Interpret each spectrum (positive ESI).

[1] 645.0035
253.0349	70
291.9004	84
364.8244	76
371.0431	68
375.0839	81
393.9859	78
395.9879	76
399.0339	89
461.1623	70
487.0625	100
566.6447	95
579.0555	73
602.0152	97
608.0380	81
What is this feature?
Not annotated. Eluted at 1.0 min.

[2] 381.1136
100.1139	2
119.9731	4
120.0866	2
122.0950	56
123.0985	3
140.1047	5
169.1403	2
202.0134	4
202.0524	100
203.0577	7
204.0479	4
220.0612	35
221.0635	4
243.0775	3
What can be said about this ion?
Ion formula C12H26N2NaO6S2+; adduct and structure open. Eluted at 0.8 min.
Fragment ions: 220.0612 C6H15NNaO4S+; 140.1047 C6H15NNaO+; 122.0950 C6H13NNa+

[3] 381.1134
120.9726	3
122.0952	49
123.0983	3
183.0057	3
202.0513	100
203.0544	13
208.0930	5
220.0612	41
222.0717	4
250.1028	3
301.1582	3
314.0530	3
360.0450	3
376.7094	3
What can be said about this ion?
Ion formula C12H26N2NaO6S2+; adduct and structure open. Class: Organic sulfuric acids and derivatives. Eluted at 0.8 min.
Fragment ions: 220.0612 C6H15NNaO4S+

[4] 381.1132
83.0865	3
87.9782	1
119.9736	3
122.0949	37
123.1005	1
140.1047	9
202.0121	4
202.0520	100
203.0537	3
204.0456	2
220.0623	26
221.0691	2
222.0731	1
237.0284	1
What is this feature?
Ion formula C12H26N2NaO6S2+; adduct and structure open. Eluted at 0.8 min.
Fragment ions: 140.1047 C6H15NNaO+; 122.0949 C6H13NNa+

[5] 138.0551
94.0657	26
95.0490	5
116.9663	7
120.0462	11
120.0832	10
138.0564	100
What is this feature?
Ion formula C7H8NO2+; adduct and structure open. Eluted at 0.7 min.
Fragment ions: 138.0564 C7H8NO2+ precursor; 95.0490 C6H7O+ (HNCO lost); 94.0657 C6H8N+ (CO2 lost)

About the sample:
Organism: Homo sapiens
Instrument: impact
Preparation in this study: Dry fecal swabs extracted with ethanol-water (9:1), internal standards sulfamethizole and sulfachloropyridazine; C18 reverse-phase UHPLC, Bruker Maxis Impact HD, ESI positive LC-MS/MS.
Material: feces
Extract: ethanol-water (9:1)
Time: day 0
Method: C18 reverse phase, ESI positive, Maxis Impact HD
Clinical group: healthy
Title: Malawi Legume Study
Keywords: Stool, metabolomics
Accession: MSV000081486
